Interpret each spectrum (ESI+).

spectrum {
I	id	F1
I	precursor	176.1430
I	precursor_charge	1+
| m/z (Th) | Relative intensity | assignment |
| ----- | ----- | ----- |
| 121.0890 | 1 |  |
| 134.0961 | 14 | C9H12N+ (C3H6 lost) |
| 135.1045 | 1 |  |
| 160.1109 | 1 | C11H14N+ (CH4 lost) |
| 161.1198 | 1 |  |
| 176.1430 | 100 | C12H18N+ precursor |
}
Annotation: The ion is C12H18N+. Observed at 9.1 min.

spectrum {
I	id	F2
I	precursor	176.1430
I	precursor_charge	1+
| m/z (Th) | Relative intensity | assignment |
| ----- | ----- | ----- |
| 71.0625 | 1 |  |
| 76.9377 | 1 |  |
| 97.9396 | 1 |  |
| 107.0854 | 2 | C8H11+ (C4H7N lost) |
| 108.0801 | 1 | C7H10N+ (C5H8 lost) |
| 119.0850 | 2 | C9H11+ (C3H7N lost) |
| 120.0802 | 1 | C8H10N+ (C4H8 lost) |
| 134.0959 | 20 | C9H12N+ (C3H6 lost) |
| 135.0439 | 1 |  |
| 153.9361 | 1 |  |
| 161.1202 | 1 |  |
| 176.1430 | 100 | C12H18N+ precursor |
}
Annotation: The ion is C12H18N+. Observed at 8.3 min.

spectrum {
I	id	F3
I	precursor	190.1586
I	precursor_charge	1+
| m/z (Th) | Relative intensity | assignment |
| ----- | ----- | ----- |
| 64.9791 | 1 |  |
| 69.8797 | 1 |  |
| 80.9477 | 1 |  |
| 107.0600 | 1 |  |
| 134.0963 | 1 | C9H12N+ (C4H8 lost) |
| 148.1117 | 14 | C10H14N+ (C3H6 lost) |
| 149.0231 | 13 |  |
| 149.0818 | 1 |  |
| 153.1803 | 1 |  |
| 160.1111 | 1 | C11H14N+ (C2H6 lost) |
| 172.0864 | 1 |  |
| 174.1276 | 1 | C12H16N+ (CH4 lost) |
| 190.1586 | 100 | C13H20N+ precursor |
}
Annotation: The ion is C13H20N+. Observed at 9.0 min.
Chance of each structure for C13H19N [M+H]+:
  3,3-dimethyl-6-propan-2-yl-1,2-dihydroindole, CC(C)c1ccc2c(c1)NCC2(C)C, p=4%
  2-methyl-8-propan-2-yl-1,2,3,4-tetrahydroquinoline, CC1CCc2cccc(C(C)C)c2N1, p=4%
  3,3-dimethyl-7-propan-2-yl-1,2-dihydroindole, CC(C)c1cccc2c1NCC2(C)C, p=4%
  other, p=88%

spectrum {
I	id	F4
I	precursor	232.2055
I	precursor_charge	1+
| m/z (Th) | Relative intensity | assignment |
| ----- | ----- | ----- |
| 148.1116 | 4 | C10H14N+ (C6H12 lost) |
| 162.1278 | 3 | C11H16N+ (C5H10 lost) |
| 174.1276 | 15 | C12H16N+ (C4H10 lost) |
| 232.2056 | 100 | C16H26N+ precursor |
}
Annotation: The ion is C16H26N+. Observed at 9.4 min.

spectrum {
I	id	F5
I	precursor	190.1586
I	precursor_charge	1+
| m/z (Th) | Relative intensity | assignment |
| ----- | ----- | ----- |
| 80.9478 | 1 |  |
| 134.0963 | 1 | C9H12N+ (C4H8 lost) |
| 148.0868 | 1 |  |
| 148.1117 | 19 | C10H14N+ (C3H6 lost) |
| 149.0232 | 11 |  |
| 173.0810 | 1 |  |
| 174.1145 | 1 |  |
| 174.1273 | 3 | C12H16N+ (CH4 lost) |
| 190.1586 | 100 | C13H20N+ precursor |
}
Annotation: The ion is C13H20N+. Observed at 8.9 min.
Chance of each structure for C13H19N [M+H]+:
  3,3-dimethyl-6-propan-2-yl-1,2-dihydroindole, CC(C)c1ccc2c(c1)NCC2(C)C, p=4%
  2-methyl-8-propan-2-yl-1,2,3,4-tetrahydroquinoline, CC1CCc2cccc(C(C)C)c2N1, p=4%
  3,3-dimethyl-7-propan-2-yl-1,2-dihydroindole, CC(C)c1cccc2c1NCC2(C)C, p=4%
  other, p=88%

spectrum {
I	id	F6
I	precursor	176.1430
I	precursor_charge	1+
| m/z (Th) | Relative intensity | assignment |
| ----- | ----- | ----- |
| 86.9589 | 1 |  |
| 94.0386 | 1 |  |
| 117.9581 | 1 |  |
| 134.0963 | 17 | C9H12N+ (C3H6 lost) |
| 135.0436 | 1 |  |
| 136.1113 | 1 | C9H14N+ (C3H4 lost) |
| 159.0668 | 1 |  |
| 160.1119 | 1 | C11H14N+ (CH4 lost) |
| 176.1430 | 100 | C12H18N+ precursor |
}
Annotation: The ion is C12H18N+. Observed at 8.8 min.

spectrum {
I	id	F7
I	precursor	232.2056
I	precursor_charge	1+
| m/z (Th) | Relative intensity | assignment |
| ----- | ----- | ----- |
| 62.9524 | 4 |  |
| 148.1124 | 8 | C10H14N+ (C6H12 lost) |
| 159.1150 | 5 |  |
| 174.1271 | 12 | C12H16N+ (C4H10 lost) |
| 186.0081 | 5 |  |
| 232.2057 | 100 | C16H26N+ precursor |
}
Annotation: The ion is C16H26N+. Observed at 9.9 min.

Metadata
Organism: Rattus norvegicus
Instrument: Q Exactive
Setting: site MI
Extract: 50% MeOH
Method: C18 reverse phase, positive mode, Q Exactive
Material: cecum
Dataset: CMI - SEED - Cecum Metabolomics
Repository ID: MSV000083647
